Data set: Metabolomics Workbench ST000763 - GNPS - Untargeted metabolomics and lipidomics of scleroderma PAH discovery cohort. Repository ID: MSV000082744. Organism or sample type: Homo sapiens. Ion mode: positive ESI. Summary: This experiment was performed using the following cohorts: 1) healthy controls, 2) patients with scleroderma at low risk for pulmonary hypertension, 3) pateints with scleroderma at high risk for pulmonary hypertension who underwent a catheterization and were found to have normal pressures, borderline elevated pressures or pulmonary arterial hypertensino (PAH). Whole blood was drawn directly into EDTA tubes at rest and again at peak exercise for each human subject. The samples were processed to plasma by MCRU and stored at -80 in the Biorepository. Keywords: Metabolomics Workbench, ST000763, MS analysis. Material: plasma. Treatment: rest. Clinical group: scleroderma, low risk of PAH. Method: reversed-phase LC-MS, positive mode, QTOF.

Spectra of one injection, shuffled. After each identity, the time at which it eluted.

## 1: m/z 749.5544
184.074 2
502.328 1
566.490 13
690.481 22 C38H70NNaO6P+ loss of C3H9N
749.557 100 precursor
Result: Ion C41H79N2NaO6P+, likely [M+Na]+ of C41H79N2O6P; structure open. tR 5.50 min.

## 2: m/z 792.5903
184.073 23 C5H15NO4P+
607.556 2
651.532 4
734.567 12 C44H79O6P+•
790.063 1
792.586 100 precursor
Result: Level 3: PC O-38:6 | C46H82NO7P | [M+H]+. tR 6.46 min.

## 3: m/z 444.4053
121.100 5
139.113 10 C9H15O+
185.117 73 C10H17O3+
203.125 6
297.243 12
315.253 21 C18H35O4+ loss of C8H19N
427.377 100 C26H51O4+ loss of NH3
444.402 22 precursor
Result: Ion C26H54NO4+, likely [M+NH4]+ of C26H50O4; structure open. tR 5.48 min.
Possible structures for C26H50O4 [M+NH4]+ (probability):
  Dioctyl sebacate, CCCCCCCCOC(=O)CCCCCCCCC(=O)OCCCCCCCC, p=0.30
  bis (2ethylhexyl) sebacate, CCCCC(CC)COC(=O)CCCCCCCCC(=O)OCC(CC)CCCC, p=0.09
  bis(6-methylheptyl) decanedioate, CC(C)CCCCCOC(=O)CCCCCCCCC(=O)OCCCCCC(C)C, p=0.07
  none of these, p=0.54

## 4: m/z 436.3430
88.115 4
113.132 3 C8H17+
127.147 3 C9H19+
149.023 42 C8H5O3+
167.035 11 C8H7O4+
261.147 4
279.159 10 C16H23O4+ loss of C10H23N
391.284 63 C24H39O4+ loss of C2H7N
419.316 9 C26H43O4+ loss of NH3
436.340 100 precursor
Result: Ion C26H46NO4+, likely [M+NH4]+ of C26H42O4; structure open. tR 5.48 min.

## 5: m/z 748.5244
184.073 51 C5H15NO4P+
185.076 17
186.078 6
359.259 100 C23H35O3+
361.273 37 C23H37O3+
388.262 25
390.277 72
482.266 12 C25H41NO6P+
484.282 5 C25H43NO6P+
607.507 61
730.521 7 C43H73NO6P+ loss of H2O
Result: Ion formula C43H75NO7P+; adduct and structure open. tR 6.33 min.

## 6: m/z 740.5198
313.274 13 C19H37O3+
599.502 100 C39H67O4+ loss of C2H8NO4P
740.520 54 precursor
Result: Ion formula C41H75NO8P+; adduct and structure open. Likely class: Glycerophospholipids. tR 6.33 min.

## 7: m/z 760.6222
125.000 8 C2H6O4P+
184.073 100 C5H15NO4P+
185.076 59
186.078 35 C8H12NO4+
758.149 10
Result: Lipid: PC O-35:1 (C43H86NO7P, [M+H]+). Only the total of carbons and double bonds is known. tR 6.13 min.

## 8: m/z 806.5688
86.099 1
125.001 2 C2H6O4P+
184.073 19 C5H15NO4P+
184.858 1
184.963 1
185.066 1
185.169 1
496.340 1
803.994 5
806.566 100 precursor
Result: [M+H]+ of PC 38:6, C46H80NO8P (rule-based lipid annotation). Only the total of carbons and double bonds is known. tR 6.04 min.

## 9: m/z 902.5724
339.291 5 C21H39O3+
625.518 100
885.548 19 C47H82O13P+ loss of NH3
902.582 52 precursor
Result: [M+NH4]+ of PI 38:5, C47H81O13P (rule-based lipid annotation). Sum composition; the individual chains are not resolved. tR 5.51 min.

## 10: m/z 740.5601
184.074 16 C5H15NO4P+
599.502 32 C39H67O4+ loss of C3H12NO3P
681.501 2
740.555 100 precursor
Result: [M+H]+ of PC O-34:4, C42H78NO7P (rule-based lipid annotation). Sum composition; the individual chains are not resolved. tR 5.95 min.

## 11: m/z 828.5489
623.502 2
645.484 14
769.476 19 C43H71NaO8P+ loss of C3H9N
770.568 1
828.549 100 precursor
Result: Ion C46H80NNaO8P+, likely [M+Na]+ of C46H80NO8P; structure open. Likely class: Glycerophospholipids. tR 6.05 min.

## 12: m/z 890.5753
327.290 4 C20H39O3+
613.519 100 C40H69O4+
832.576 20
873.547 19 C46H82O13P+ loss of NH3
890.580 28 precursor
Result: [M+NH4]+ of PI 37:4, C46H81O13P (rule-based lipid annotation). Only the total of carbons and double bonds is known. tR 5.72 min.

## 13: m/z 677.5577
184.073 38 C5H15NO4P+
617.185 2
677.559 100 precursor
Result: [M+H]+ of SM 32:0;O2, C37H77N2O6P (rule-based lipid annotation). tR 5.35 min.

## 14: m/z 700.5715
264.268 34 C18H34N+
502.491 8
520.508 41 C34H66NO2+ loss of C6H12O6
538.520 6 C34H68NO3+ loss of C6H10O5
682.556 100
700.576 41 precursor
Result: Lipid: HexCer 18:1;O2/16:0 (C40H77NO8, [M+H]+). Double-bond positions are not determined. tR 6.15 min.

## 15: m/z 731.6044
125.000 5 C2H6O4P+
184.073 66 C5H15NO4P+
713.594 11 C41H82N2O5P+ loss of H2O
729.270 5
731.603 100 precursor
Result: Lipid: SM 36:1;O2 (C41H83N2O6P, [M+H]+). Only the total of carbons and double bonds is known. tR 6.43 min.

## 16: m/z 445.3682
69.071 2
139.076 10 C8H11O2+
149.131 2
163.149 3 C12H19+
165.092 3 C10H13O2+
185.118 2 C10H17O3+
193.085 3 C11H13O3+
289.288 8 C21H37+ loss of C8H12O3
307.300 10 C21H39O+ loss of C8H10O2
399.364 2 C28H47O+ loss of CH2O2
417.372 8 C28H49O2+ loss of CO
427.358 7 C29H47O2+ loss of H2O
428.380 5
445.368 100 precursor
Result: Ion formula C29H49O3+; adduct and structure open. tR 5.90 min.

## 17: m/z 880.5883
603.535 100 C39H71O4+
863.561 15 C45H84O13P+ loss of NH3
880.589 18 precursor
Result: Ion C45H87NO13P+, likely [M+NH4]+ of C45H83O13P; structure open. Likely class: Glycerophospholipids. tR 6.01 min.

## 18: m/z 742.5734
125.000 3 C2H6O4P+
184.072 32 C5H15NO4P+
480.343 3 C24H51NO6P+
502.329 6 C26H49NO6P+
601.517 26 C39H69O4+ loss of C3H12NO3P
740.203 4
742.570 100 precursor
Result: Level 3: PC O-34:3 | C42H80NO7P | [M+H]+. Only the total of carbons and double bonds is known. tR 6.45 min.

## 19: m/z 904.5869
341.306 6 C21H41O3+
627.534 100 C41H71O4+
887.566 17 C47H84O13P+ loss of NH3
904.578 25
Result: Ion C47H87NO13P+, likely [M+NH4]+ of C47H83O13P; structure open. tR 6.02 min.

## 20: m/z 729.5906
125.000 6 C2H6O4P+
184.073 66 C5H15NO4P+
711.579 12 C41H80N2O5P+ loss of H2O
727.262 5
729.587 100 precursor
Result: [M+H]+ of SM 36:2;O2, C41H81N2O6P (rule-based lipid annotation). tR 5.91 min.

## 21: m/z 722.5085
266.288 2
279.268 1 C19H35O+
359.259 26 C23H35O3+
361.274 5 C23H37O3+
362.245 2 C18H37NO4P+
364.261 14 C18H39NO4P+
482.266 2 C25H41NO6P+
581.493 10
704.500 1 C41H71NO6P+ loss of H2O
722.511 100 precursor
Result: Ion C41H73NO7P+, likely [M+H]+ of C41H72NO7P; structure open. Likely class: Glycerophospholipids. tR 6.29 min.

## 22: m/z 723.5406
540.474 22
664.467 38 C36H68NNaO6P+ loss of C3H9N
723.539 100 precursor
Result: Ion C39H77N2NaO6P+, likely [M+Na]+ of C39H77N2O6P; structure open. Likely class: Sphingolipids. tR 5.20 min.
